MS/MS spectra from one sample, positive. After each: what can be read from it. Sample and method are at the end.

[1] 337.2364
high (>50%): 291.1966 [C18H27O3+ loss of C2H6O]; 113.0587 [C6H9O2+]
mid (10-50%): 273.1829 [C18H25O2+ loss of C2H8O2]; 109.0639 [C7H9O+]; 292.2086; 95.0473 [C6H7O+]; 319.2276 [C20H31O3+ loss of H2O]; 217.1722; 81.0717
low (<10%): 165.0895 [C10H13O2+]; 274.1918; 157.0999 [C12H13+]; 291.1515; 135.1173 [C10H15+]; 320.2302; 255.1703; 135.0788 [C9H11O+]; 246.1711; 93.0684 [C7H9+]; 195.1361 [C12H19O2+]; 114.0557; 184.1223; 183.1190; 224.9602; 129.0722; 321.2367; 109.0993 [C8H13+]; 133.1016 [C10H13+]; 177.1270 [C12H17O+]; 189.1212; 113.0327; 131.0860 [C10H11+]; 228.0749; 299.1372; 316.8691; 107.0868
-> Ion formula C20H33O4+; adduct and structure open. Confidence 0.98. Elutes at 7.2 min.

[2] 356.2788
high (>50%): 227.1278 [C12H19O4+]
mid (10-50%): 121.0649 [C8H9O+]; 228.1295; 165.0904 [C10H13O2+]
low (<10%): 356.2741 [precursor]; 93.0694 [C7H9+]; 89.0578; 183.0981; 209.1165; 337.2635; 134.0923; 119.0922; 91.0534; 107.0964; 108.0871; 151.0985; 236.9672; 321.1549; 133.0858; 165.1163; 95.0479; 145.0887; 225.0715; 339.2560; 135.0824; 143.0852; 161.1198; 193.1311; 251.1758; 303.2408; 246.9889; 125.0938; 159.1182; 199.0966; 239.1800; 145.1065
-> Ion C20H38NO4+, likely [M+NH4]+ of C20H34O4; structure open. Confidence 0.94. Elutes at 7.5 min.
Candidates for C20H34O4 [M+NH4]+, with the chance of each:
0.54 CC(C)(C)CC(C)(C)c1ccc(OCCOCCOCCO)cc1
0.46 something else

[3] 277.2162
high (>50%): 277.2163 [precursor]
mid (10-50%): 135.1159 [C10H15+]; 121.0982
low (<10%): 81.0691 [C6H9+]; 107.0828; 93.0708 [C7H9+]; 149.1313 [C11H17+]; 95.0873; 163.1458; 221.1509 [C14H21O2+ loss of C4H8]; 133.0998 [C10H13+]; 236.1756; 91.0558; 83.0883; 174.1367; 151.1101 [C10H15O+]; 123.0802 [C8H11O+]; 173.1343; 79.0553 [C6H7+]; 80.0576; 235.1697 [C15H23O2+ loss of C3H6]; 97.1025; 181.1254; 94.0759; 150.1335; 145.0998 [C11H13+]; 177.1266 [C12H17O+]; 229.1584 [C16H21O+ loss of C2H8O]; 121.0702; 153.0959; 109.1176; 134.1059; 83.0519; 85.0655 [C5H9O+]; 161.1299; 147.1133
-> Ion formula C18H29O2+; adduct and structure open. Confidence 1.00. Elutes at 6.8 min.

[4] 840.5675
high (>50%): 840.5670 [precursor]
low (<10%): 823.5445 [C42H79O15+ loss of NH3]; 277.2192; 89.0593 [C4H9O2+]; 233.1887 [C16H25O+]; 824.5471; 133.0869 [C6H13O3+]; 177.1128 [C8H17O4+]; 714.4479; 669.4219; 147.0804 [C10H11O+]; 135.0807 [C9H11O+]; 825.5486; 165.0876; 713.4551; 87.0451 [C4H7O2+]; 175.0944 [C8H15O4+]; 121.0652 [C8H9O+]; 670.4301 [C32H64NO13+]; 185.0757; 773.4481; 311.2904 [C20H39O2+]; 838.5996; 278.2168; 321.2419 [C20H33O3+]; 226.9498; 523.2733 [C24H43O12+]; 191.1045 [C12H15O2+]; 232.0928; 304.9099; 837.5590; 90.9840; 243.1262; 363.2874 [C23H39O3+]; 779.5245; 119.0450
-> Ion formula C42H82NO15+; adduct and structure open. Confidence 0.94. Elutes at 14.4 min.

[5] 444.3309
high (>50%): 427.3047 [C24H43O6+ loss of NH3]; 315.1802 [C16H27O6+]
mid (10-50%): 444.3314 [precursor]; 428.3032 [C23H42NO6+ loss of CH4]; 121.0654 [C8H9O+]; 133.0855; 89.0600; 165.0896 [C10H13O2+]
low (<10%): 233.1888 [C16H25O+]; 277.2164; 316.1850; 234.1951; 177.1168; 235.1302; 321.2328; 209.1172; 135.0784; 271.1491; 317.1889; 227.1296; 253.1420; 407.2433; 427.2229; 428.2444; 147.1140; 184.9006; 221.1591; 429.3038; 212.1243; 275.9760; 277.0913; 209.0858; 136.0901; 430.1441; 375.2079; 429.3404
-> Ion formula C24H46NO6+; adduct and structure open. Class: Benzene and substituted derivatives. Confidence 1.00. Elutes at 12.1 min.

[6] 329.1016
high (>50%): 329.1013 [precursor]
mid (10-50%): 268.0726; 296.0697
low (<10%): 314.0753; 240.0764; 285.0789; 269.0789; 315.0862 [C17H15O6+ loss of CH2]; 299.0527 [C16H11O6+ loss of C2H6]; 298.0768; 316.0844; 169.0645 [C12H9O+]; 233.1850; 211.0747 [C14H11O2+]; 270.0538; 116.0358; 206.0428; 214.0642; 243.0564; 135.0445 [C8H7O2+]; 132.0592; 241.0753; 210.0630; 184.0162; 198.0763; 141.1218; 183.0782 [C13H11O+]; 313.0710 [C17H13O6+ loss of CH4]; 184.0831; 203.0866 [C16H11+]; 317.0432; 196.0549; 286.0850; 314.2452; 179.0486 [C13H7O+]; 211.0334
-> Ion C18H17O6+, likely [M+H]+ of C18H16O6; structure open. Confidence 0.92. Elutes at 6.1 min.
Candidates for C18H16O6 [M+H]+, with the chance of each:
0.11 2-(3-hydroxy-4-methoxyphenyl)-7,8-dimethoxychromen-4-one, COc1ccc(-c2cc(=O)c3ccc(OC)c(OC)c3o2)cc1O
0.08 3'-Hydroxy-5,7,4'-trimethoxy-4-phenylcoumarin, COc1cc(OC)c2c(-c3ccc(OC)c(O)c3)cc(=O)oc2c1
0.03 5-hydroxy-6,7-dimethoxy-2-(3-methoxyphenyl)chromen-4-one, COc1cccc(-c2cc(=O)c3c(O)c(OC)c(OC)cc3o2)c1
0.78 something else

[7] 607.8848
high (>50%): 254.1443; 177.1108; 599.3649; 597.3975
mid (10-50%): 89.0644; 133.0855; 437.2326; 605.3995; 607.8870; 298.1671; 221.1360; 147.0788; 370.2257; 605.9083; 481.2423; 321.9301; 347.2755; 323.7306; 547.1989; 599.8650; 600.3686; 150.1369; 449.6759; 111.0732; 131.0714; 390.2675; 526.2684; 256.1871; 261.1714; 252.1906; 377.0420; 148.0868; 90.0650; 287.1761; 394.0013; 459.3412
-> Not annotated. Elutes at 6.9 min.

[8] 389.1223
high (>50%): 389.1231 [precursor]; 359.0756 [C18H15O8+ loss of C2H6]
mid (10-50%): 374.1013; 360.0805
low (<10%): 361.0794; 344.0409; 163.0733 [C10H11O2+]; 317.0742; 197.0097; 135.0831; 201.1234; 341.0677; 85.0259; 165.0555 [C9H9O3+]; 260.0967; 151.0040; 136.0718; 159.1021 [C8H15O3+]; 314.1091; 343.1933; 163.1099 [C11H15O+]; 319.0993; 166.9952; 192.0174; 275.1041; 329.1057; 375.1129; 119.0859; 266.9832; 363.9935; 220.9437; 374.0114; 328.0942; 376.1432; 244.0836; 285.0972
-> Ion C20H21O8+, likely [M+H]+ of C20H20O8; structure open. Class: Flavonoids. Confidence 0.92. Elutes at 4.4 min.

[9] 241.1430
high (>50%): 135.0794 [C9H11O+]; 163.0737 [C10H11O2+ loss of C3H10O2]; 107.0858 [C8H11+]
mid (10-50%): 181.1220 [C11H17O2+ loss of C2H4O2]; 209.1167 [C12H17O3+ loss of CH4O]; 191.1075 [C12H15O2+ loss of CH6O2]; 145.0643 [C10H9O+ loss of C3H12O3]; 241.1440 [precursor]; 125.0952 [C8H13O+]; 167.1085; 182.1267
low (<10%): 79.0529 [C6H7+]; 117.0684 [C9H9+]; 164.0980; 149.0984; 136.0701; 196.0955; 109.0985; 137.0894; 195.0934; 108.0899; 195.0634; 225.0282; 149.1348; 183.0827; 197.0756; 214.1179; 81.0701; 91.0542; 210.1088; 223.1669; 153.0977; 178.9767; 236.0455; 95.0835; 110.9748
-> Ion C13H21O4+, likely [M+H]+ of C13H20O4; structure open. Confidence 0.91. Elutes at 5.7 min.

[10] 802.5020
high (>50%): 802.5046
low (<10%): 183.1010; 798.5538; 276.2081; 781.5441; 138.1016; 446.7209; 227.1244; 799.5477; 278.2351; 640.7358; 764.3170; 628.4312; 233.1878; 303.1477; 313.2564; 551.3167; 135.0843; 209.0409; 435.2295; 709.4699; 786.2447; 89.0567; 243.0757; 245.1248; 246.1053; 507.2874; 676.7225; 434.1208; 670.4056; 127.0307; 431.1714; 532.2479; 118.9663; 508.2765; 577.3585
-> Not annotated. Elutes at 7.9 min.

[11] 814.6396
high (>50%): 283.2624 [C18H35O2+]
mid (10-50%): 814.6357 [precursor]; 284.2630
low (<10%): 277.2132 [C18H29O2+]; 757.4884; 233.1901 [C16H25O+]; 278.2164; 758.4894; 458.2776; 711.4189; 149.0964; 525.2253; 137.0656; 160.0311; 324.1362; 686.3483; 537.1679; 117.0885; 133.0841; 242.1909; 281.7242; 291.2203; 343.1712; 551.2823; 670.4295; 269.1400; 313.9311; 465.1078; 669.4262; 177.1080; 285.2637; 515.0573; 730.0176; 754.6404; 172.0355; 308.8086
-> Ion C46H88NO10+, likely [M+NH4]+ of C46H84O10; structure open. Confidence 0.94. Elutes at 13.6 min.
Candidates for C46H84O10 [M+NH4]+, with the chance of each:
0.45 CCCCCCCCCCCCCCCC(=O)OCCOCCOCCOCCOCCOCCOCCOCCOc1ccc(CCCCCCCC)cc1
0.55 something else

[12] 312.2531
high (>50%): 183.1026 [C10H15O3+]
mid (10-50%): 182.9831; 107.0838 [C8H11+]; 278.9699; 182.8485; 252.9758; 169.0144; 165.0876; 114.1507; 174.9005; 95.0861 [C7H11+]; 109.0975; 222.9393
low (<10%): 226.1340; 89.0596; 271.0481; 133.0822; 254.1763 [C14H24NO3+ loss of C4H10]; 184.1019
-> Ion formula C18H34NO3+; adduct and structure open. Confidence 0.96. Elutes at 7.5 min.

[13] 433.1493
high (>50%): 433.1496 [precursor]
mid (10-50%): 403.1039 [C20H19O9+ loss of C2H6]; 404.1070
low (<10%): 357.0548; 400.1166; 417.1206; 418.1324; 375.1025 [C19H19O8+ loss of C3H6O]; 385.0862; 374.0918; 387.0688; 165.0593; 360.0843; 357.0963 [C19H17O7+ loss of C3H8O2]; 387.0888; 345.0705; 370.0610; 289.0735; 359.0694; 311.0559; 399.1072 [C21H19O8+ loss of CH6O]; 405.1090; 201.0580 [C5H13O8+]; 263.1330; 373.0641; 419.1361; 188.0700; 246.0679; 387.9388; 183.0303; 309.0292; 372.0800; 374.0587; 403.0580; 416.0528; 376.1187
-> Ion C22H25O9+, likely [M+H]+ of C22H24O9; structure open. Confidence 0.91. Elutes at 5.5 min.

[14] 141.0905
high (>50%): 141.0911 [precursor]; 81.0697 [C6H9+ loss of C2H4O2]; 109.0646 [C7H9O+ loss of CH4O]
low (<10%): 79.0549 [C6H7+ loss of C2H6O2]; 85.0637 [C5H9O+ loss of C3H4O]; 82.0769; 123.0840; 82.0654
-> Ion formula C8H13O2+; adduct and structure open. Confidence 1.00. Elutes at 4.5 min.

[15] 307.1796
high (>50%): 307.1797 [precursor]
mid (10-50%): 161.1322 [C12H17+]
low (<10%): 147.0546 [C8H7N2O+]; 162.1353; 146.1088; 131.0836 [C10H11+]; 148.0584
-> Ion formula C20H23N2O+; adduct and structure open. Confidence 1.00. Elutes at 8.2 min.

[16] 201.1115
high (>50%): 141.0904 [C8H13O2+ loss of C2H4O2]; 169.0840 [C9H13O3+ loss of CH4O]
mid (10-50%): 109.0640 [C7H9O+ loss of C3H8O3]; 81.0695 [C6H9+]; 187.0998; 127.0752 [C7H11O2+ loss of C3H6O2]; 123.0424 [C7H7O2+ loss of C3H10O2]; 155.0730; 95.0478 [C6H7O+]
low (<10%): 173.0817 [C8H13O4+ loss of C2H4]; 79.0539 [C6H7+]; 182.1279; 146.9620; 170.0905; 176.9751; 183.1734; 187.0762; 181.1215; 173.1250; 142.1015; 199.1257; 109.0922; 168.8834; 158.9458; 106.9332; 124.0489; 82.0682; 110.0696; 155.9778; 178.9620; 169.0260; 187.0271
-> Ion C10H17O4+, likely [M+H]+ of C10H16O4; structure open. Confidence 0.94. Elutes at 4.6 min.
Candidates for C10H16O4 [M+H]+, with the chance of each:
0.21 dimethyl cyclohexanedicarboxylate, COC(=O)C1CCC(C(=O)OC)CC1
0.08 dimethyl cyclohexane-1,1-dicarboxylate, COC(=O)C1(C(=O)OC)CCCCC1
0.04 dimethyl (1R,2R)-cyclohexane-1,2-dicarboxylate, COC(=O)C1CCCCC1C(=O)OC
0.04 dimethyl 3-methylcyclopentane-1,1-dicarboxylate, COC(=O)C1(C(=O)OC)CCC(C)C1
0.63 something else

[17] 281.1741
high (>50%): 281.1748 [precursor]
mid (10-50%): 207.1383 [C13H19O2+ loss of C3H6O2]; 171.1167 [C13H15+]; 147.1165 [C11H15+]; 123.0814 [C8H11O+]; 119.0859 [C9H11+]; 79.0505; 161.1313 [C12H17+]; 162.1380
low (<10%): 95.0488 [C6H7O+]; 93.0661; 113.1092; 145.1043; 133.1033; 189.1217; 105.0463; 121.1000 [C9H13+]; 81.0703 [C6H9+]; 83.0787; 178.1066; 95.0866 [C7H11+]; 107.0830; 225.1376; 237.1659; 263.1654 [C16H23O3+ loss of H2O]; 218.9962; 97.0299; 143.0886; 263.1243; 203.0799; 118.0729; 126.9496; 135.1069
-> Ion formula C16H25O4+; adduct and structure open. Confidence 0.99. Elutes at 4.4 min.

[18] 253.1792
high (>50%): 207.1381 [C13H19O2+ loss of C2H6O]; 93.0689 [C7H9+]
mid (10-50%): 147.1170 [C11H15+]; 79.0537 [C6H7+]; 171.1144; 189.1274 [C13H17O+ loss of C2H8O2]; 91.0545 [C7H7+]; 208.1420; 105.0689 [C8H9+]; 161.1307 [C12H17+ loss of C3H8O3]; 119.0851 [C9H11+]; 95.0859 [C7H11+]; 148.1193; 81.0703 [C6H9+]; 83.0529; 145.0962
low (<10%): 107.0838 [C8H11+]; 172.1221; 179.1387; 190.1308; 133.1024; 80.0583; 135.1175 [C10H15+]; 95.0474 [C6H7O+]; 81.0334 [C5H5O+]; 99.0798 [C6H11O+]; 117.0729; 94.0670; 121.0617; 161.0942; 162.1422; 139.0739 [C8H11O2+]; 105.0419; 109.0748; 141.0917; 163.1210
-> Ion formula C15H25O3+; adduct and structure open. Confidence 1.00. Elutes at 7.1 min.

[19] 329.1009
high (>50%): 329.1028 [precursor]
mid (10-50%): 299.0524 [C16H11O6+ loss of C2H6]; 283.0598 [C16H11O5+ loss of C2H6O]
low (<10%): 313.0708 [C17H13O6+ loss of CH4]; 268.0777; 267.0634 [C16H11O4+ loss of C2H6O2]; 271.0587 [C15H11O5+ loss of C3H6O]; 255.0646 [C15H11O4+ loss of C3H6O2]; 210.9913; 300.0508; 238.9138; 296.0597; 314.0787; 172.1240; 171.1071; 285.0729 [C16H13O5+ loss of C2H4O]; 197.0604 [C13H9O2+]; 297.0346; 311.0251; 296.1037; 310.1215; 102.0375; 269.0417 [C15H9O5+ loss of C3H8O]; 313.1663; 272.0580; 202.0920; 203.0064; 231.0334; 249.1494; 247.0769; 293.0432; 146.0568; 253.0510 [C15H9O4+ loss of C3H8O2]; 179.0456; 253.0910; 284.0635
-> Ion C18H17O6+, likely [M+H]+ of C18H16O6; structure open. Confidence 0.92. Elutes at 4.1 min.
Candidates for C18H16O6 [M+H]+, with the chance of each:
0.24 4'-Hydroxy-5,6,7-trimethoxyflavone, COc1cc2oc(-c3ccc(O)cc3)cc(=O)c2c(OC)c1OC
0.06 7-Hydroxy-2',4',5'-trimethoxyisoflavone, COc1cc(OC)c(-c2coc3cc(O)ccc3c2=O)cc1OC
0.05 7-Hydroxy-2-(3,4,5-trimethoxyphenyl)-4H-chromen-4-one, COc1cc(-c2cc(=O)c3ccc(O)cc3o2)cc(OC)c1OC
0.05 2-(2-hydroxyphenyl)-5,6,7-trimethoxychromen-4-one, COc1cc2oc(-c3ccccc3O)cc(=O)c2c(OC)c1OC
0.60 something else

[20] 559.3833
high (>50%): 559.3840 [precursor]
mid (10-50%): 277.2153 [C18H29O2+]; 447.2593 [C22H39O9+]; 177.1108 [C8H17O4+]; 233.1887 [C16H25O+]; 133.0850 [C6H13O3+]; 165.0920 [C10H13O2+]; 89.0598 [C4H9O2+]; 321.2467; 322.2429; 448.2582; 515.3448
low (<10%): 121.0654 [C8H9O+]; 221.1412; 259.2068 [C18H27O+]; 90.0632; 147.0813 [C10H11O+]; 234.1991; 304.2339; 253.1463; 496.8032; 149.0954 [C10H13O+]; 150.0680; 235.1324 [C14H19O3+]; 278.2081; 517.3073; 178.1196; 283.1645; 472.3340; 222.1486; 409.2939 [C24H41O5+]; 223.1567; 209.1112; 213.0384 [C9H9O6+]; 83.0489 [C5H7O+]; 177.0138
-> Ion C30H55O9+, likely [M+H]+ of C30H54O9; structure open. Confidence 0.90. Elutes at 7.6 min.
Candidates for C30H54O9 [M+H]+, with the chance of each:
0.46 Anapoe-X-114, CC(C)(C)CC(C)(C)c1ccc(OCCOCCOCCOCCOCCOCCOCCOCCO)cc1
0.54 something else

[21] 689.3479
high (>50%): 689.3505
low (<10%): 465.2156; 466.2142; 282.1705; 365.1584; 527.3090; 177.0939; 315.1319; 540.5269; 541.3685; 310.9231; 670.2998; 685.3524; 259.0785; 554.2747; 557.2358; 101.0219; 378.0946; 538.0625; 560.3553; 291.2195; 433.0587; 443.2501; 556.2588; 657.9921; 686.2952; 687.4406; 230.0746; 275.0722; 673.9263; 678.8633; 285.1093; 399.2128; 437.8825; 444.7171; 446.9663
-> Not annotated. Elutes at 6.7 min.

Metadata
Organism or sample type: Citrus sinensis
Instrument: maXis 4G
Material: leaf
Extract: ethanol (100%)
Title: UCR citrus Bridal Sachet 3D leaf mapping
Keywords: citrus, orange, HLB, greening, leaf
MassIVE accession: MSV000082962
